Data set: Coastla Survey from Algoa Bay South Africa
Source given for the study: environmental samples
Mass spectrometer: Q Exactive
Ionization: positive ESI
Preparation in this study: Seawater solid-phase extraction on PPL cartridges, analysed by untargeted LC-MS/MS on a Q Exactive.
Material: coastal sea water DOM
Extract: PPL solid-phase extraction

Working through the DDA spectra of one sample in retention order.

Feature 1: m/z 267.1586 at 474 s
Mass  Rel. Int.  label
81.071  9  C6H9+
93.070  7  C7H9+
95.086  12  C7H11+
105.070  9  C8H9+
107.086  11  C8H11+
109.102  10  C8H13+
119.086  10  C9H11+
121.101  7  C9H13+
123.081  7  C8H11O+
123.117  6
133.101  11
135.081  6
137.096  7  C9H13O+
143.086  6  C11H11+
145.101  9  C11H13+
147.116  9  C11H15+
157.101  6  C12H13+
159.117  10  C12H15+
161.132  7  C12H17+
165.091  15  C10H13O2+
171.117  8  C13H15+ (loss of C2H8O4)
183.117  9
185.132  7  C14H17+ (loss of CH6O4)
189.127  7  C13H17O+ (loss of C2H6O3)
197.133  5
203.143  7  C14H19O+ (loss of CH2O2 + H2O)
207.138  37  C13H19O2+ (loss of C2H4O2)
211.148  7
221.153  10  C14H21O2+ (loss of CH2O2)
225.164  6
231.139  6  C15H19O2+ (loss of 2 H2O)
239.106  9
249.092  7
249.148  100  C15H21O3+ (loss of H2O)
249.192  6
267.158  20  precursor
Interpretation: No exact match. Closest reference: parthenolide, C=C1C(=O)OC2C1CCC(C)=CCCC1(C)OC21 ([M+H]+ 249.1485), shifted by +18.0106 (+H2O). Ion formula C15H23O4+. The scaffold is a hypothesis.

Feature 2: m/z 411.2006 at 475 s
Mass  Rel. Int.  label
81.070  24  C6H9+
87.045  21  C4H7O2+
95.086  19  C7H11+
97.065  46  C6H9O+
99.081  65  C6H11O+
107.086  19  C8H11+
119.086  27  C9H11+
121.101  41  C9H13+
125.060  82  C7H9O2+
127.076  17  C7H11O2+
133.101  20
135.080  22
137.096  35  C9H13O+
143.070  55  C7H11O3+
147.117  89  C11H15+
149.096  25  C10H13O+
159.117  24  C12H15+
160.088  42  C11H12O+•
161.096  17
161.133  33  C12H17+
165.128  31  C11H17O+
175.112  18  C12H15O+
177.091  20  C11H13O2+
177.127  34  C12H17O+
187.112  31  C13H15O+
189.128  18  C13H17O+
193.122  54  C12H17O2+
205.122  34  C13H17O2+
221.117  27  C13H17O3+
223.131  25
233.117  75  C14H17O3+
267.121  29
319.191  32  C19H27O4+ (loss of C2H4O4)
347.186  75  C20H27O5+ (loss of CH2O2 + H2O)
365.197  100  C20H29O6+ (loss of CH2O2)
393.212  22
Interpretation: Tentative composition C21H31O8+.

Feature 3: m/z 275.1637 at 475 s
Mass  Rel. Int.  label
81.070  21  C6H9+
93.070  14  C7H9+
95.086  20  C7H11+
105.070  20  C8H9+
107.086  23  C8H11+
113.060  24  C6H9O2+
119.086  25  C9H11+
121.101  14  C9H13+
123.081  10  C8H11O+
131.086  12  C10H11+
133.101  21
135.081  10
145.101  26  C11H13+
147.117  26  C11H15+
157.101  11  C12H13+
159.117  21  C12H15+
161.096  15
163.112  18  C11H15O+
171.117  10  C13H15+
173.096  24  C12H13O+
173.132  13  C13H17+
187.112  15  C13H15O+ (loss of C4H8O2)
187.148  24  C14H19+ (loss of C3H4O3)
197.133  11  C15H17+ (loss of C2H6O3)
201.127  12  C14H17O+ (loss of C3H6O2)
201.163  13  C15H21+ (loss of C2H2O3)
211.148  13  C16H19+ (loss of CH2O2 + H2O)
215.108  12
215.143  28  C15H19O+ (loss of C2H4O2)
229.123  14  C15H17O2+ (loss of C2H6O)
229.158  55  C16H21O+ (loss of CH2O2)
247.169  11  C16H23O2+ (loss of CO)
257.118  19
257.153  49  C17H21O2+ (loss of H2O)
257.189  15
275.164  100  precursor
Interpretation: Ion formula C17H23O3+; adduct and structure open.

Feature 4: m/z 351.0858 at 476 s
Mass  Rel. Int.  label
95.086  4
107.086  5
119.086  5
121.101  5
133.101  4
135.044  100  C8H7O2+
147.116  4
149.023  4  C8H5O3+
171.116  5
185.060  34  C12H9O2+
209.060  5  C14H9O2+
219.081  10  C16H11O+
229.049  13  C13H9O4+
235.076  5  C16H11O2+
237.054  7  C15H9O3+
247.075  14  C17H11O2+
249.091  13  C17H13O2+
262.063  4
263.070  10  C17H11O3+ (loss of C3H4O3)
266.057  5
267.065  14  C16H11O4+ (loss of C4H4O2)
275.070  11  C18H11O3+ (loss of C2H4O3)
277.086  12  C18H13O3+ (loss of C2H2O3)
287.164  4
287.200  7
293.080  6
305.081  7  C19H13O4+ (loss of CH2O2)
305.179  4
315.195  6
333.169  6
333.205  7
351.086  22  precursor
Interpretation: Ion formula C20H15O6+; adduct and structure open.

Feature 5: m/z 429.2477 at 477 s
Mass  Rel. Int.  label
153.055  7  C8H9O3+
181.049  14  C9H9O4+
191.106  9  C12H15O2+
209.117  55  C12H17O3+
219.101  6  C13H15O3+
237.112  100  C13H17O4+
293.174  24  C17H25O4+
355.175  7  C18H27O7+ (loss of C4H10O)
411.238  26  C22H35O7+ (loss of H2O)
Interpretation: Ion formula C22H37O8+; adduct and structure open.

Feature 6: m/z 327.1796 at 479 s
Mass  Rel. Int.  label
107.086  5  C8H11+
153.091  4  C9H13O2+
195.102  36  C11H15O3+
209.154  100  C13H21O2+
213.112  13  C11H17O4+
225.112  13  C12H17O4+
309.114  5
Interpretation: C17H27O6+; most likely C17H26O6 as [M+H]+. No structure assigned.

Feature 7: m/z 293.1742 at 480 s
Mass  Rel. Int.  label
81.070  5  C6H9+
85.065  6
93.070  4  C7H9+
95.086  6  C7H11+
107.086  8  C8H11+
119.086  6  C9H11+
121.101  6  C9H13+
133.101  7
145.101  9  C11H13+
149.096  41  C10H13O+
159.117  8  C12H15+
163.112  41  C11H15O+
171.117  4  C13H15+
173.096  8  C12H13O+
173.132  5
177.091  5  C11H13O2+
187.112  6  C13H15O+
187.148  14  C14H19+
191.107  33  C12H15O2+
201.090  4
201.127  11  C14H17O+ (loss of C3H8O3)
209.117  7
215.143  40  C15H19O+ (loss of C2H6O3)
219.102  7  C13H15O3+ (loss of C4H10O)
229.159  18  C16H21O+ (loss of CH2O2 + H2O)
233.154  7  C15H21O2+ (loss of C2H4O2)
237.111  7
247.169  21  C16H23O2+ (loss of CH2O2)
257.153  20  C17H21O2+ (loss of 2 H2O)
260.141  10
275.164  100  C17H23O3+ (loss of H2O)
275.198  5
293.174  19  precursor
Interpretation: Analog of parthenolide (C=C1C(=O)OC2C1CCC(C)=CCCC1(C)OC21); mass difference +44.0262, +C2H4O. That gives C17H24O4 ([M+H]+). The link is tentative. Co-elutes with 5, which gives this ion as a fragment: possibly formed in the source.

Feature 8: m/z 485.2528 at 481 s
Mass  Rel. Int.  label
81.070  46  C6H9+
93.070  40  C7H9+
95.086  77  C7H11+
105.070  46  C8H9+
107.086  94  C8H11+
109.065  51  C7H9O+
109.101  44  C8H13+
119.086  100  C9H11+
121.102  66  C9H13+
123.081  67  C8H11O+
131.086  45  C10H11+
133.101  54
135.080  71
135.117  51  C10H15+
143.085  41  C11H11+
145.101  77  C11H13+
147.080  42  C10H11O+
147.117  68  C11H15+
149.096  70  C10H13O+
157.101  58  C12H13+
159.117  92  C12H15+
161.096  73
161.133  49  C12H17+
171.117  54  C13H15+
173.096  47  C12H13O+
173.132  71  C13H17+
175.112  79  C12H15O+
185.133  62  C14H17+
187.112  51  C13H15O+
201.128  45  C14H17O+
203.143  45  C14H19O+
227.107  42  C15H15O2+
229.121  41
421.236  44
439.246  42
467.198  41
Interpretation: Ion formula C28H37O7+; adduct and structure open.

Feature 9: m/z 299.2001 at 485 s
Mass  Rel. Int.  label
81.070  8  C6H9+
83.050  10  C5H7O+
93.070  6  C7H9+
95.086  10  C7H11+
97.065  7  C6H9O+
105.070  9  C8H9+
107.086  10  C8H11+
109.101  7  C8H13+
119.086  15  C9H11+
121.065  8  C8H9O+
121.101  7  C9H13+
125.096  10  C8H13O+
133.101  12
145.101  9  C11H13+
147.080  34  C10H11O+
147.116  8  C11H15+
157.101  10  C12H13+
159.080  7  C11H11O+
159.117  11  C12H15+
161.096  15
161.132  7  C12H17+
171.117  7  C13H15+
173.133  8  C13H17+
175.112  20  C12H15O+
185.132  14  C14H17+
187.112  6  C13H15O+
189.127  10  C13H17O+
197.132  12  C15H17+
199.148  10  C15H19+
201.127  8  C14H17O+ (loss of C6H10O)
203.143  29  C14H19O+ (loss of C6H8O)
215.143  8  C15H19O+ (loss of C5H8O)
225.128  10  C16H17O+ (loss of C4H10O)
253.195  8  C19H25+ (loss of CH2O2)
281.189  23
299.200  100  precursor
Interpretation: Ion formula C20H27O2+; adduct and structure open.

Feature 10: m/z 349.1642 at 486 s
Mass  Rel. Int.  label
95.086  4  C7H11+
107.086  5  C8H11+
109.102  4  C8H13+
119.086  5  C9H11+
121.102  4  C9H13+
123.081  5  C8H11O+
133.101  5
135.081  6
143.085  6  C11H11+
145.101  6  C11H13+
147.080  6  C10H11O+
157.101  6  C12H13+
159.117  26  C12H15+
161.096  6
169.101  4  C13H13+
171.117  26  C13H15+
173.096  9  C12H13O+
174.104  5
187.112  17  C13H15O+
189.127  71  C13H17O+
197.096  4  C14H13O+
199.111  8
201.090  4
205.122  7  C13H17O2+
215.107  42  C14H15O2+
233.117  27  C14H17O3+
243.102  15  C15H15O3+
243.175  5  C17H23O+
261.112  51  C15H17O4+ (loss of C4H8O2)
279.123  100  C15H19O5+ (loss of C4H6O)
285.185  10
303.195  7
313.179  8
331.153  4
331.190  22
349.161  14  precursor
Interpretation: C19H25O6+; most likely C19H24O6 as [M+H]+. No structure assigned.

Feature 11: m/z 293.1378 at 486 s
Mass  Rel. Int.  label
93.070  6  C7H9+
105.070  5  C8H9+
107.086  7  C8H11+
109.102  7  C8H13+
119.086  9  C9H11+
131.086  6  C10H11+
133.101  7
135.080  8
143.085  10  C11H11+
145.101  10  C11H13+
147.080  5  C10H11O+
149.096  7  C10H13O+
156.093  12  C12H12+•
157.101  8  C12H13+
159.117  26  C12H15+
161.096  11
163.112  5  C11H15O+
169.101  11  C13H13+
171.117  32  C13H15+
173.096  29  C12H13O+
173.132  5  C13H17+
187.112  27  C13H15O+
188.120  49  C13H16O+•
191.107  7  C12H15O2+
197.096  9  C14H13O+ (loss of C2H8O4)
199.112  22  C14H15O+ (loss of C2H6O4)
203.143  100  C14H19O+ (loss of C2H2O4)
215.107  57  C14H15O2+ (loss of C2H6O3)
229.122  6  C15H17O2+ (loss of CH2O2 + H2O)
243.102  17  C15H15O3+ (loss of CH6O2)
247.132  10
247.169  7
265.180  24
275.128  12  C16H19O4+ (loss of H2O)
275.164  9
293.138  20  precursor
Interpretation: Ion formula C16H21O5+; adduct and structure open.

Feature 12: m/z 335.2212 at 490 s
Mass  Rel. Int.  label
81.070  51  C6H9+
83.050  78  C5H7O+
93.070  48  C7H9+
95.086  58  C7H11+
97.065  60  C6H9O+
105.070  45  C8H9+
107.086  89  C8H11+
109.102  83  C8H13+
111.081  41  C7H11O+
119.086  92  C9H11+
121.101  77  C9H13+
123.080  40  C8H11O+
125.096  46  C8H13O+
133.101  89
135.117  70  C10H15+
137.096  47  C9H13O+
145.101  48  C11H13+
147.117  51  C11H15+
149.096  49  C10H13O+
151.112  50  C10H15O+
157.101  38  C12H13+
159.117  70  C12H15+
161.096  52
165.127  36  C11H17O+
173.132  59  C13H17+
199.148  40  C15H19+
201.127  35  C14H17O+
203.143  59  C14H19O+
215.143  44  C15H19O+
271.172  47
271.203  49
289.216  54  C19H29O2+ (loss of CH2O2)
299.200  93  C20H27O2+ (loss of 2 H2O)
317.175  52
317.211  100  C20H29O3+ (loss of H2O)
335.220  94  precursor
Interpretation: Ion formula C20H31O4+; adduct and structure open.

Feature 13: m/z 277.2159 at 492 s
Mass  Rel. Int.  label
79.055  59  C6H7+
81.070  46  C6H9+
91.055  18  C7H7+
93.070  100  C7H9+
95.086  46  C7H11+
105.070  21  C8H9+
107.086  77  C8H11+
109.101  31  C8H13+
119.086  32  C9H11+
121.101  79  C9H13+
125.096  23  C8H13O+
131.086  15  C10H11+
133.101  36
135.117  72  C10H15+
139.112  17  C9H15O+
145.101  19  C11H13+
147.117  25  C11H15+
149.132  30  C11H17+
157.101  24
159.117  41  C12H15+
161.133  16  C12H17+
171.117  21
175.112  24  C12H15O+
175.149  14  C13H19+
189.128  14  C13H17O+ (loss of C5H12O)
203.106  35
203.143  16  C14H19O+ (loss of C4H10O)
217.123  16
217.158  20
231.101  24
231.137  23
259.096  18
259.133  27
259.169  26
259.205  29
277.217  74  precursor
Interpretation: Ion formula C18H29O2+; adduct and structure open.

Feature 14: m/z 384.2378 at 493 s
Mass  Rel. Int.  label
81.070  11  C6H9+
95.086  32  C7H11+
107.086  13  C8H11+
109.101  10  C8H13+
111.044  29  C6H7O2+
119.086  16  C9H11+
121.101  16  C9H13+
123.081  56  C8H11O+
125.096  10  C8H13O+
133.102  10
135.081  9
137.096  14  C9H13O+
141.091  33  C8H13O2+
145.101  16  C11H13+
147.081  9  C10H11O+
151.075  11  C9H11O2+
153.091  8  C9H13O2+
161.096  14
163.112  19  C11H15O+
179.107  40  C11H15O2+
189.127  14  C13H17O+
191.143  8  C13H19O+
205.122  65  C13H17O2+
207.137  8
233.153  21  C15H21O2+
251.164  58  C15H23O3+
261.112  15
271.168  10
279.123  60
285.185  16  C19H25O2+ (loss of CH9NO4)
295.170  9  C20H23O2+ (loss of H11NO4)
303.193  10
313.180  100  C20H25O3+ (loss of H9NO3)
331.190  83  C20H27O4+ (loss of 2 H2O + NH3)
349.201  77  C20H29O5+ (loss of H2O + NH3)
367.213  10  C20H31O6+ (loss of NH3)
Interpretation: C20H34NO6+; most likely C20H30O6 as [M+NH4]+. No structure assigned.

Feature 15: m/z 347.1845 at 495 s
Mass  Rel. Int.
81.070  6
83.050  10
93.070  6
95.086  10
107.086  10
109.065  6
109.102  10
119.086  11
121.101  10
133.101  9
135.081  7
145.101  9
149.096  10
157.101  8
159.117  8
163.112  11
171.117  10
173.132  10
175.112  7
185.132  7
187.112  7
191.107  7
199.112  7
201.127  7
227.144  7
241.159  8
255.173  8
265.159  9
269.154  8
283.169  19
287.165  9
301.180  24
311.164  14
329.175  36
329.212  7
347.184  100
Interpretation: No annotation.

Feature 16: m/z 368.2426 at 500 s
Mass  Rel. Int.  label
81.070  55  C6H9+
93.070  44  C7H9+
95.050  28  C6H7O+
95.086  50  C7H11+
105.070  40  C8H9+
107.086  98  C8H11+
109.101  56  C8H13+
119.086  78  C9H11+
121.101  80  C9H13+
123.081  42  C8H11O+
125.096  59  C8H13O+
131.085  27  C10H11+
133.101  100
135.081  44
135.117  69  C10H15+
137.096  43  C9H13O+
145.101  63  C11H13+
149.096  56  C10H13O+
151.112  85  C10H15O+
157.101  27  C12H13+
159.117  33  C12H15+
161.096  70
163.112  47  C11H15O+
171.117  32  C13H15+
173.132  44  C13H17+
179.107  28  C11H15O2+
185.133  47  C14H17+
187.148  48  C14H19+
191.143  75  C13H19O+
213.128  39
215.143  60
269.189  82
287.200  66
297.185  71  C20H25O2+ (loss of H9NO3)
315.195  87
333.206  29  C20H29O4+ (loss of H2O + NH3)
Interpretation: C20H34NO5+; most likely C20H30O5 as [M+NH4]+. No structure assigned.

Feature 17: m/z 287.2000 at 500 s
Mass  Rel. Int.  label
81.070  29  C6H9+
85.029  13  C4H5O2+
91.055  16  C7H7+
93.070  20  C7H9+
95.086  31  C7H11+
105.070  38  C8H9+
107.086  49  C8H11+
109.101  30  C8H13+
119.086  54  C9H11+
121.101  45  C9H13+
125.096  19  C8H13O+
131.085  21  C10H11+
133.101  100
135.117  23  C10H15+
145.101  50  C11H13+
147.117  22  C11H15+
149.096  15  C10H13O+
151.112  41  C10H15O+
157.101  24  C12H13+
159.117  25  C12H15+
171.117  26  C13H15+
173.132  18  C13H17+
185.133  37  C14H17+
187.148  51  C14H19+
191.143  18  C13H19O+ (loss of C6H8O)
199.149  13  C15H19+ (loss of C4H8O2)
211.148  20  C16H19+ (loss of C3H8O2)
213.127  20  C15H17O+ (loss of C4H10O)
227.108  14
227.143  17  C16H19O+ (loss of C3H8O)
227.178  19
241.159  16  C17H21O+ (loss of C2H6O)
241.193  14
269.154  19
269.190  48  C19H25O+ (loss of H2O)
287.201  93  precursor
Interpretation: Ion formula C19H27O2+; adduct and structure open.

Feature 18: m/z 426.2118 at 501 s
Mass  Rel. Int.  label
95.086  13  C7H11+
105.070  4  C8H9+
107.086  4  C8H11+
109.065  6  C7H9O+
121.102  6  C9H13+
123.081  100  C8H11O+
133.102  4
145.101  6  C11H13+
151.112  4  C10H15O+
159.117  5  C12H15+
163.112  41  C11H15O+
165.128  4  C11H17O+
167.070  9  C9H11O3+
189.128  4  C13H17O+
217.051  6  C12H9O4+
233.117  7  C14H17O3+
257.116  6
273.185  12  C18H25O2+
275.127  6  C16H19O4+
277.144  5  C16H21O4+
285.185  4  C19H25O2+
311.165  5  C20H23O3+
323.150  4  C17H23O6+
329.174  9
347.186  6  C20H27O5+ (loss of CH5NO3)
355.262  35
373.275  10
391.175  77  C21H27O7+ (loss of H2O + NH3)
409.186  79  C21H29O8+ (loss of NH3)
Interpretation: C21H32NO8+; most likely C21H28O8 as [M+NH4]+. No structure assigned.
